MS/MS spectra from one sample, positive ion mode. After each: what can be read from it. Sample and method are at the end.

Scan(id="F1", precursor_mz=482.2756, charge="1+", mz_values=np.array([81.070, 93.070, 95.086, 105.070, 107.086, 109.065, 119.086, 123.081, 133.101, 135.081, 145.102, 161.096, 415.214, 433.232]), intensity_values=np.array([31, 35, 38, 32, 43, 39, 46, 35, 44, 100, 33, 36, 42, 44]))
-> Ion C25H40NO8+, likely [M+NH4]+ of C25H36O8; structure open. (p = 0.98). It comes off at 579 s.
Fragment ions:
  161.096: C11H13O+
  145.102: C11H13+
  135.081: C9H11O+
  133.101: C10H13+
  123.081: C8H11O+
  119.086: C9H11+
  109.065: C7H9O+
  107.086: C8H11+
  105.070: C8H9+
  95.086: C7H11+
  93.070: C7H9+
  81.070: C6H9+

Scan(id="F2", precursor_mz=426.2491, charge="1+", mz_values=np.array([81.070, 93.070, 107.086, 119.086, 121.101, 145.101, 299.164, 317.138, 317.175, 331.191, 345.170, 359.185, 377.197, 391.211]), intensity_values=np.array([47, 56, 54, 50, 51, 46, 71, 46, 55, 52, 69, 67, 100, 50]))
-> Ion C22H36NO7+, likely [M+NH4]+ of C22H32O7; structure open. (p = 0.98). It comes off at 583 s.
Fragment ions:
  391.211: C22H31O6+
  377.197: C21H29O6+
  359.185: C21H27O5+
  345.170: C20H25O5+
  331.191: C20H27O4+
  317.175: C19H25O4+
  299.164: C19H23O3+
  145.101: C11H13+
  121.101: C9H13+
  119.086: C9H11+
  107.086: C8H11+
  93.070: C7H9+
  81.070: C6H9+

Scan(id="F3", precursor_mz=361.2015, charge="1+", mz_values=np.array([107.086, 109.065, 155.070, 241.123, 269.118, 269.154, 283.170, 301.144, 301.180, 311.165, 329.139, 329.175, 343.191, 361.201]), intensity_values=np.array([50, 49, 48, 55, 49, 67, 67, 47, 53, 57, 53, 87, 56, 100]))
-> Composition C21H29O5+; not identified further. (p = 1.00). It comes off at 567 s.
Fragment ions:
  361.201: C21H29O5+ (precursor)
  343.191: C21H27O4+
  329.175: C20H25O4+
  311.165: C20H23O3+
  301.180: C19H25O3+
  301.144: C18H21O4+
  283.170: C19H23O2+
  269.154: C18H21O2+
  241.123: C16H17O2+
  155.070: C8H11O3+
  109.065: C7H9O+
  107.086: C8H11+

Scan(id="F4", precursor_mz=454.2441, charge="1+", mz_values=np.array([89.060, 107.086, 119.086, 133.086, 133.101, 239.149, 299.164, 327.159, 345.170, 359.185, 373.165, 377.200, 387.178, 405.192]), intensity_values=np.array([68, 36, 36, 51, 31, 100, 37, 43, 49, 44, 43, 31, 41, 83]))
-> Ion C23H36NO8+, likely [M+NH4]+ of C23H32O8; structure open. (p = 0.99). It comes off at 564 s.
Fragment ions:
  405.192: C22H29O7+
  373.165: C21H25O6+
  359.185: C21H27O5+
  345.170: C20H25O5+
  327.159: C20H23O4+
  239.149: C10H23O6+
  133.101: C10H13+
  133.086: C6H13O3+
  119.086: C9H11+
  107.086: C8H11+
  89.060: C4H9O2+

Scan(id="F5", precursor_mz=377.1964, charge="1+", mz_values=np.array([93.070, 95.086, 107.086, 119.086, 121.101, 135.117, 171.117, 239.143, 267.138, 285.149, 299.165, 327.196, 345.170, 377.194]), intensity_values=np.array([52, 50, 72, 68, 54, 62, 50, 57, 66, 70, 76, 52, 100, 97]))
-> Composition C21H29O6+; not identified further. (p = 0.99). It comes off at 577 s.
Fragment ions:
  377.194: C21H29O6+ (precursor)
  345.170: C20H25O5+
  299.165: C19H23O3+
  285.149: C18H21O3+
  267.138: C18H19O2+
  239.143: C17H19O+
  171.117: C13H15+
  135.117: C10H15+
  121.101: C9H13+
  119.086: C9H11+
  107.086: C8H11+
  95.086: C7H11+
  93.070: C7H9+

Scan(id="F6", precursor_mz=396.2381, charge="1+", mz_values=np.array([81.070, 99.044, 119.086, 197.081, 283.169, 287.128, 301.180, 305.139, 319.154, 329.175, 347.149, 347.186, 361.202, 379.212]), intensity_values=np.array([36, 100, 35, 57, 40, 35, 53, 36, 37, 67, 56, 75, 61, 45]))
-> Ion C21H34NO6+, likely [M+NH4]+ of C21H30O6; structure open. (p = 0.99). It comes off at 559 s.
Fragment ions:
  379.212: C21H31O6+
  361.202: C21H29O5+
  347.186: C20H27O5+
  329.175: C20H25O4+
  319.154: C18H23O5+
  301.180: C19H25O3+
  283.169: C19H23O2+
  197.081: C10H13O4+
  119.086: C9H11+
  99.044: C5H7O2+
  81.070: C6H9+

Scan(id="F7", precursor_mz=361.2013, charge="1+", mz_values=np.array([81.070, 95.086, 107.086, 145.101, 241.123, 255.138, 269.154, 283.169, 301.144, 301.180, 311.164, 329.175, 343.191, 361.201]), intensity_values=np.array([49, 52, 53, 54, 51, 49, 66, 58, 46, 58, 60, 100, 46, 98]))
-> Composition C21H29O5+; not identified further. (p = 1.00). It comes off at 583 s.
Fragment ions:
  361.201: C21H29O5+ (precursor)
  343.191: C21H27O4+
  329.175: C20H25O4+
  311.164: C20H23O3+
  301.180: C19H25O3+
  301.144: C18H21O4+
  283.169: C19H23O2+
  269.154: C18H21O2+
  255.138: C17H19O2+
  241.123: C16H17O2+
  145.101: C11H13+
  107.086: C8H11+
  95.086: C7H11+
  81.070: C6H9+

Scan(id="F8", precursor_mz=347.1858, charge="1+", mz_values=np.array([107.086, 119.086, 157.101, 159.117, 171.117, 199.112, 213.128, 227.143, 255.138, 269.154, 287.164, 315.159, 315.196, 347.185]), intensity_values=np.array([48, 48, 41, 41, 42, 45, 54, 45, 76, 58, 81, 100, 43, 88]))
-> Composition C20H27O5+; not identified further. (p = 1.00). It comes off at 587 s.
Fragment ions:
  347.185: C20H27O5+ (precursor)
  315.159: C19H23O4+
  287.164: C18H23O3+
  269.154: C18H21O2+
  255.138: C17H19O2+
  227.143: C16H19O+
  213.128: C15H17O+
  199.112: C14H15O+
  171.117: C13H15+
  159.117: C12H15+
  157.101: C12H13+
  119.086: C9H11+
  107.086: C8H11+

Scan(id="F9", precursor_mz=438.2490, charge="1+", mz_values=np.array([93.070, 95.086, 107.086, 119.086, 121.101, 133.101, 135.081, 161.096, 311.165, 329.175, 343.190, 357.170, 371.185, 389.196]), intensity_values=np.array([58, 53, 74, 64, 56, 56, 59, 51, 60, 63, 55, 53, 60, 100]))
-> Ion C23H36NO7+, likely [M+NH4]+ of C23H32O7; structure open. (p = 0.97). It comes off at 585 s.
Fragment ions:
  389.196: C22H29O6+
  371.185: C22H27O5+
  357.170: C21H25O5+
  343.190: C21H27O4+
  329.175: C20H25O4+
  311.165: C20H23O3+
  161.096: C11H13O+
  135.081: C9H11O+
  133.101: C10H13+
  121.101: C9H13+
  119.086: C9H11+
  107.086: C8H11+
  95.086: C7H11+
  93.070: C7H9+

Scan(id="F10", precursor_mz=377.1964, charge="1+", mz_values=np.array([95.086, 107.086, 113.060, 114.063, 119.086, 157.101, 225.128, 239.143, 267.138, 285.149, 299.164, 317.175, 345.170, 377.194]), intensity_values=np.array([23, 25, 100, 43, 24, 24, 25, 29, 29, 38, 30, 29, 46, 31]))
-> Composition C21H29O6+; not identified further. (p = 0.99). It comes off at 585 s.
Fragment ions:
  377.194: C21H29O6+ (precursor)
  345.170: C20H25O5+
  317.175: C19H25O4+
  299.164: C19H23O3+
  285.149: C18H21O3+
  267.138: C18H19O2+
  239.143: C17H19O+
  225.128: C16H17O+
  157.101: C12H13+
  119.086: C9H11+
  113.060: C6H9O2+
  107.086: C8H11+
  95.086: C7H11+

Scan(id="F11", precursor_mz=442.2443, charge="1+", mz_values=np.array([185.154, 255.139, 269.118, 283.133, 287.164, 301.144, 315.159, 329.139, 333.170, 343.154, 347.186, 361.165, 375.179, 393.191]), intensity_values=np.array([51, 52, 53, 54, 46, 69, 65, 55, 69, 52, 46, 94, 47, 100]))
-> Ion C22H36NO8+, likely [M+NH4]+ of C22H32O8; structure open. (p = 0.94). It comes off at 574 s.
Fragment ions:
  393.191: C21H29O7+
  361.165: C20H25O6+
  347.186: C20H27O5+
  343.154: C20H23O5+
  333.170: C19H25O5+
  329.139: C19H21O5+
  315.159: C19H23O4+
  185.154: C11H21O2+

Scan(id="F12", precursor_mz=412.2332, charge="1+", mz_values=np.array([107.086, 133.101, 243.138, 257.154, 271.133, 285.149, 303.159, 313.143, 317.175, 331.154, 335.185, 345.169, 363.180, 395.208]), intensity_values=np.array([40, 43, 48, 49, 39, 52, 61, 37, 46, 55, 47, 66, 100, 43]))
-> Ion C21H34NO7+, likely [M+NH4]+ of C21H30O7; structure open. (p = 0.97). It comes off at 575 s.
Fragment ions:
  395.208: C21H31O7+
  363.180: C20H27O6+
  345.169: C20H25O5+
  335.185: C19H27O5+
  331.154: C19H23O5+
  317.175: C19H25O4+
  313.143: C19H21O4+
  303.159: C18H23O4+
  285.149: C18H21O3+
  133.101: C10H13+
  107.086: C8H11+

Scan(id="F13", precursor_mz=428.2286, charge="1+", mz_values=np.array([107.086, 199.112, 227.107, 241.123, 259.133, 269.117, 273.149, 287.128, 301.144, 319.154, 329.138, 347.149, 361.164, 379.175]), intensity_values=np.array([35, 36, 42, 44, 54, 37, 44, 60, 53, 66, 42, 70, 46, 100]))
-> Ion C21H34NO8+, likely [M+NH4]+ of C21H30O8; structure open. (p = 0.97). It comes off at 562 s.
Fragment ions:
  379.175: C20H27O7+
  361.164: C20H25O6+
  347.149: C19H23O6+
  329.138: C19H21O5+
  319.154: C18H23O5+
  301.144: C18H21O4+
  227.107: C15H15O2+
  199.112: C14H15O+
  107.086: C8H11+

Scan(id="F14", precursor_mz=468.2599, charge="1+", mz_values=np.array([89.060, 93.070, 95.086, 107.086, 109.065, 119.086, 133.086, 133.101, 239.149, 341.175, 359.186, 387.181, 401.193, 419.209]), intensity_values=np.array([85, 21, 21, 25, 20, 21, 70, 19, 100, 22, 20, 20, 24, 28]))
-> Ion C24H38NO8+, likely [M+NH4]+ of C24H34O8; structure open. (p = 0.97). It comes off at 581 s.
Fragment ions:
  387.181: C22H27O6+
  359.186: C21H27O5+
  341.175: C21H25O4+
  239.149: C10H23O6+
  133.101: C10H13+
  133.086: C6H13O3+
  119.086: C9H11+
  109.065: C7H9O+
  107.086: C8H11+
  95.086: C7H11+
  93.070: C7H9+
  89.060: C4H9O2+

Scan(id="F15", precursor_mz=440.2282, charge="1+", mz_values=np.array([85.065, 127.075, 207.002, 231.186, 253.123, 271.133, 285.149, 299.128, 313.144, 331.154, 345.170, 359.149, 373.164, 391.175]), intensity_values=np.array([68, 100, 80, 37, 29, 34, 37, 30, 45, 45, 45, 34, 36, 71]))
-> Composition C22H34NO8+; not identified further. (p = 1.00). It comes off at 556 s.
Fragment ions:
  391.175: C21H27O7+
  373.164: C21H25O6+
  359.149: C20H23O6+
  345.170: C20H25O5+
  331.154: C19H23O5+
  313.144: C19H21O4+
  207.002: C5H5NO8+•
  127.075: C7H11O2+
  85.065: C5H9O+

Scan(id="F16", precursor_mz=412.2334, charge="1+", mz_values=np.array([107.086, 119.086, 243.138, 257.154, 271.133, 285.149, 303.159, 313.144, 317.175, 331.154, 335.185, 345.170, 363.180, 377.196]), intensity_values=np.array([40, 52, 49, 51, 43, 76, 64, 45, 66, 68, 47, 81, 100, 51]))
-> Ion C21H34NO7+, likely [M+NH4]+ of C21H30O7; structure open. (p = 0.95). It comes off at 565 s.
Fragment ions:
  377.196: C21H29O6+
  363.180: C20H27O6+
  345.170: C20H25O5+
  335.185: C19H27O5+
  331.154: C19H23O5+
  317.175: C19H25O4+
  313.144: C19H21O4+
  303.159: C18H23O4+
  285.149: C18H21O3+
  119.086: C9H11+
  107.086: C8H11+

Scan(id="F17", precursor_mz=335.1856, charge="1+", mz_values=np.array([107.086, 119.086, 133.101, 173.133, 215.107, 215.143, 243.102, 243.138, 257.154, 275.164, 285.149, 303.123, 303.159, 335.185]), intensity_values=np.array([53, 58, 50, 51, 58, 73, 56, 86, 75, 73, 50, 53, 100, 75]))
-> Composition C19H27O5+; not identified further. (p = 1.00). It comes off at 570 s.
Fragment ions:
  335.185: C19H27O5+ (precursor)
  303.159: C18H23O4+
  285.149: C18H21O3+
  275.164: C17H23O3+
  257.154: C17H21O2+
  243.138: C16H19O2+
  215.143: C15H19O+
  215.107: C14H15O2+
  173.133: C13H17+
  133.101: C10H13+
  119.086: C9H11+
  107.086: C8H11+

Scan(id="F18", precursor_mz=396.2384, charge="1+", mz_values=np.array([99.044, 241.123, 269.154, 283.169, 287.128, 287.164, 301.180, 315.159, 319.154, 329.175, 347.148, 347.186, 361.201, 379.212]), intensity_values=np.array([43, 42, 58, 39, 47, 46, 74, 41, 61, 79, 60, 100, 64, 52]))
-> Ion C21H34NO6+, likely [M+NH4]+ of C21H30O6; structure open. (p = 0.97). It comes off at 568 s.
Fragment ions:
  379.212: C21H31O6+
  361.201: C21H29O5+
  347.186: C20H27O5+
  329.175: C20H25O4+
  319.154: C18H23O5+
  315.159: C19H23O4+
  301.180: C19H25O3+
  287.164: C18H23O3+
  283.169: C19H23O2+
  269.154: C18H21O2+
  99.044: C5H7O2+

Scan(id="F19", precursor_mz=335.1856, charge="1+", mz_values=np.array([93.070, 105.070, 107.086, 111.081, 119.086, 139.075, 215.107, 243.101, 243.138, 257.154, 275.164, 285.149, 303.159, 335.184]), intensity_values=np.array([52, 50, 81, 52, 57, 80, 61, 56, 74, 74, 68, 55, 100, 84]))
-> Composition C19H27O5+; not identified further. (p = 1.00). It comes off at 557 s.
Fragment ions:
  335.184: C19H27O5+ (precursor)
  303.159: C18H23O4+
  285.149: C18H21O3+
  275.164: C17H23O3+
  257.154: C17H21O2+
  243.138: C16H19O2+
  215.107: C14H15O2+
  139.075: C8H11O2+
  119.086: C9H11+
  111.081: C7H11O+
  107.086: C8H11+
  105.070: C8H9+
  93.070: C7H9+

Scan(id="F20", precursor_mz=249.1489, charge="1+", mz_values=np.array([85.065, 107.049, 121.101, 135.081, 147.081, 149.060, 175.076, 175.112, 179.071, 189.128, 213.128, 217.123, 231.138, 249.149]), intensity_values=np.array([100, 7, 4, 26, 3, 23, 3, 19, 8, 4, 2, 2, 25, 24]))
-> Composition C15H21O3+; not identified further. (p = 1.00). It comes off at 579 s.
Fragment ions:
  249.149: C15H21O3+ (precursor)
  231.138: C15H19O2+
  179.071: C10H11O3+
  175.112: C12H15O+
  149.060: C9H9O2+
  135.081: C9H11O+
  121.101: C9H13+
  107.049: C7H7O+
  85.065: C5H9O+

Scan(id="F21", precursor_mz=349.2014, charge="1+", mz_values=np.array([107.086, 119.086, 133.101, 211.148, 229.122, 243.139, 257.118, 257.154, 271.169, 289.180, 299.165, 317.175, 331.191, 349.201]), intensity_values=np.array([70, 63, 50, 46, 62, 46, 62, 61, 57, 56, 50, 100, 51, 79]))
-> Composition C20H29O5+; not identified further. (p = 1.00). It comes off at 578 s.
Fragment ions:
  349.201: C20H29O5+ (precursor)
  331.191: C20H27O4+
  317.175: C19H25O4+
  299.165: C19H23O3+
  289.180: C18H25O3+
  271.169: C18H23O2+
  257.154: C17H21O2+
  243.139: C16H19O2+
  229.122: C15H17O2+
  211.148: C16H19+
  133.101: C10H13+
  119.086: C9H11+
  107.086: C8H11+

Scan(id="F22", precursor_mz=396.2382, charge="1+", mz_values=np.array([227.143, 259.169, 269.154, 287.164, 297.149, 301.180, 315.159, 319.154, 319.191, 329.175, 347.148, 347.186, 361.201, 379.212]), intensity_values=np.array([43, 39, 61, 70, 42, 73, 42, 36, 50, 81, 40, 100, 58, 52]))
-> Ion C21H34NO6+, likely [M+NH4]+ of C21H30O6; structure open. (p = 0.99). It comes off at 581 s.
Fragment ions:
  379.212: C21H31O6+
  361.201: C21H29O5+
  347.186: C20H27O5+
  329.175: C20H25O4+
  319.191: C19H27O4+
  319.154: C18H23O5+
  315.159: C19H23O4+
  301.180: C19H25O3+
  297.149: C19H21O3+
  287.164: C18H23O3+
  269.154: C18H21O2+
  259.169: C17H23O2+

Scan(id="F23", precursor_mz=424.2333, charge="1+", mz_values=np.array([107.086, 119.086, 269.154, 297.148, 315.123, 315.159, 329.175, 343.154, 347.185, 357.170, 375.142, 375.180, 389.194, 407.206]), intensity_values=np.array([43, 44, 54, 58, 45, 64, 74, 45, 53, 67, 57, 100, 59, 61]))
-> Ion C22H34NO7+, likely [M+NH4]+ of C22H30O7; structure open. (p = 0.97). It comes off at 557 s.
Fragment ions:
  375.180: C21H27O6+
  357.170: C21H25O5+
  347.185: C20H27O5+
  343.154: C20H23O5+
  329.175: C20H25O4+
  315.159: C19H23O4+
  297.148: C19H21O3+
  119.086: C9H11+
  107.086: C8H11+

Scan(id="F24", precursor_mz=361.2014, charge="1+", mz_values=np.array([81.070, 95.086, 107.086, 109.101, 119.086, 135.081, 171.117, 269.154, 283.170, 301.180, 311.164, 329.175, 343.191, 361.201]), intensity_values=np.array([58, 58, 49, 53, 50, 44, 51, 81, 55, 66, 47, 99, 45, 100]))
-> Composition C21H29O5+; not identified further. (p = 1.00). It comes off at 588 s.
Fragment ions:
  361.201: C21H29O5+ (precursor)
  343.191: C21H27O4+
  329.175: C20H25O4+
  311.164: C20H23O3+
  301.180: C19H25O3+
  283.170: C19H23O2+
  269.154: C18H21O2+
  171.117: C13H15+
  135.081: C9H11O+
  119.086: C9H11+
  109.101: C8H13+
  107.086: C8H11+
  95.086: C7H11+
  81.070: C6H9+

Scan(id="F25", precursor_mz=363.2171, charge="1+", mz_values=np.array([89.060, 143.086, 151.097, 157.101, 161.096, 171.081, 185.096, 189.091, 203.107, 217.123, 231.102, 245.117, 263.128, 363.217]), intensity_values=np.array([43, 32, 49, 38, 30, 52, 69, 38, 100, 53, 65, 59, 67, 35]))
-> Composition C21H31O5+; not identified further. (p = 1.00). It comes off at 579 s.
Fragment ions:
  363.217: C21H31O5+ (precursor)
  263.128: C15H19O4+
  245.117: C15H17O3+
  231.102: C14H15O3+
  217.123: C14H17O2+
  203.107: C13H15O2+
  189.091: C12H13O2+
  185.096: C13H13O+
  171.081: C12H11O+
  161.096: C11H13O+
  157.101: C12H13+
  151.097: C6H15O4+
  143.086: C11H11+

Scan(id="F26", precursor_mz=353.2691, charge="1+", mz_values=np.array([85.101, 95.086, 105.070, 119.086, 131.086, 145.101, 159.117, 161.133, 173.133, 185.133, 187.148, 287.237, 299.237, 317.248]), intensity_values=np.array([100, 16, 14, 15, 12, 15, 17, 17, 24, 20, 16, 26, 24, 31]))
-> Ion C21H37O4+, likely [M+H]+ of C21H36O4; structure open. (p = 0.87). It comes off at 579 s.
Fragment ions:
  317.248: C21H33O2+
  299.237: C21H31O+
  287.237: C20H31O+
  187.148: C14H19+
  185.133: C14H17+
  173.133: C13H17+
  161.133: C12H17+
  159.117: C12H15+
  145.101: C11H13+
  131.086: C10H11+
  119.086: C9H11+
  105.070: C8H9+
  95.086: C7H11+
  85.101: C6H13+

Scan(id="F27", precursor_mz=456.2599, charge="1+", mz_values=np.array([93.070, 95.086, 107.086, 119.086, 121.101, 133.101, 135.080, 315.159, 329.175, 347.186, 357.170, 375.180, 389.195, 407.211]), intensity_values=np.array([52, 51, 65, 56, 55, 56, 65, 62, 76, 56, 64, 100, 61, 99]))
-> Ion C23H38NO8+, likely [M+NH4]+ of C23H34O8; structure open. (p = 0.95). It comes off at 586 s.
Fragment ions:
  389.195: C22H29O6+
  375.180: C21H27O6+
  357.170: C21H25O5+
  347.186: C20H27O5+
  329.175: C20H25O4+
  135.080: C9H11O+
  133.101: C10H13+
  121.101: C9H13+
  119.086: C9H11+
  107.086: C8H11+
  95.086: C7H11+
  93.070: C7H9+

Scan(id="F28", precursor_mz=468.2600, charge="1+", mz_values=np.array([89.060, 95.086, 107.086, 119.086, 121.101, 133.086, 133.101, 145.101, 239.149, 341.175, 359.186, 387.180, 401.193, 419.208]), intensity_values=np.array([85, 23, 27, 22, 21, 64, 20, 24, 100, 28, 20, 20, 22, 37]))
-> Ion C24H38NO8+, likely [M+NH4]+ of C24H34O8; structure open. (p = 0.97). It comes off at 588 s.
Fragment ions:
  419.208: C23H31O7+
  387.180: C22H27O6+
  359.186: C21H27O5+
  341.175: C21H25O4+
  239.149: C10H23O6+
  145.101: C11H13+
  133.101: C10H13+
  133.086: C6H13O3+
  121.101: C9H13+
  119.086: C9H11+
  107.086: C8H11+
  95.086: C7H11+
  89.060: C4H9O2+

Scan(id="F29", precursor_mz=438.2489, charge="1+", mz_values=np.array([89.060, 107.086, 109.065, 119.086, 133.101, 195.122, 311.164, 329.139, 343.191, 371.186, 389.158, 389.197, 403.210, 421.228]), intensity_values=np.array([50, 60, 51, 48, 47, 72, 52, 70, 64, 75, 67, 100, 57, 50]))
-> Ion C23H36NO7+, likely [M+NH4]+ of C23H32O7; structure open. (p = 0.98). It comes off at 568 s.
Fragment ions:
  389.197: C22H29O6+
  371.186: C22H27O5+
  343.191: C21H27O4+
  311.164: C20H23O3+
  133.101: C10H13+
  119.086: C9H11+
  109.065: C7H9O+
  107.086: C8H11+
  89.060: C4H9O2+

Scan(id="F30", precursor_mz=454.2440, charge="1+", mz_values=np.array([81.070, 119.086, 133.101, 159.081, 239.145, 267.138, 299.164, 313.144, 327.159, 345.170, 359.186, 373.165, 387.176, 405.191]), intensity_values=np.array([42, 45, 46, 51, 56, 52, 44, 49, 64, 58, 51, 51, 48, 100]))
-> Composition C23H36NO8+; not identified further. (p = 1.00). It comes off at 574 s.
Fragment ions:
  405.191: C22H29O7+
  373.165: C21H25O6+
  359.186: C21H27O5+
  345.170: C20H25O5+
  327.159: C20H23O4+
  159.081: C11H11O+
  133.101: C10H13+
  119.086: C9H11+
  81.070: C6H9+

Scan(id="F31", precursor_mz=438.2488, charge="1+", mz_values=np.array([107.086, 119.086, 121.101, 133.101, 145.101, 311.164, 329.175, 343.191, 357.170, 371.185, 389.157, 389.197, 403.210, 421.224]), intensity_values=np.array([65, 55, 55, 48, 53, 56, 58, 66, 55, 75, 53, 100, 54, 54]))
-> Ion C23H36NO7+, likely [M+NH4]+ of C23H32O7; structure open. (p = 0.98). It comes off at 576 s.
Fragment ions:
  389.197: C22H29O6+
  371.185: C22H27O5+
  357.170: C21H25O5+
  343.191: C21H27O4+
  329.175: C20H25O4+
  311.164: C20H23O3+
  145.101: C11H13+
  133.101: C10H13+
  121.101: C9H13+
  119.086: C9H11+
  107.086: C8H11+

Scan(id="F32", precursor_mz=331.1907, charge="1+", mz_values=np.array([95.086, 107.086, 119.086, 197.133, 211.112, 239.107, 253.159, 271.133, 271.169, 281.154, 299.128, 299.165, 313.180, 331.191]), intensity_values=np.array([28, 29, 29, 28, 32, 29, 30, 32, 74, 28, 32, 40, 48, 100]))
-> Composition C20H27O4+; not identified further. (p = 1.00). It comes off at 584 s.
Fragment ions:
  331.191: C20H27O4+ (precursor)
  313.180: C20H25O3+
  299.165: C19H23O3+
  281.154: C19H21O2+
  271.169: C18H23O2+
  271.133: C17H19O3+
  253.159: C18H21O+
  211.112: C15H15O+
  197.133: C15H17+
  119.086: C9H11+
  107.086: C8H11+
  95.086: C7H11+

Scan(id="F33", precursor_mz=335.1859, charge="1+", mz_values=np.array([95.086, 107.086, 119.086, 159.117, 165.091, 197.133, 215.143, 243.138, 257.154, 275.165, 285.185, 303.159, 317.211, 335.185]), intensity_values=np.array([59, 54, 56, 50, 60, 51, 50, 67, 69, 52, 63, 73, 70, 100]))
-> Composition C19H27O5+; not identified further. (p = 1.00). It comes off at 580 s.
Fragment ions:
  335.185: C19H27O5+ (precursor)
  303.159: C18H23O4+
  275.165: C17H23O3+
  257.154: C17H21O2+
  243.138: C16H19O2+
  215.143: C15H19O+
  197.133: C15H17+
  165.091: C10H13O2+
  159.117: C12H15+
  119.086: C9H11+
  107.086: C8H11+
  95.086: C7H11+

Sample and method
Source given for the study: Ocean Environmental Samples
Instrument: Q Exactive
Method: Q Exactive
Study: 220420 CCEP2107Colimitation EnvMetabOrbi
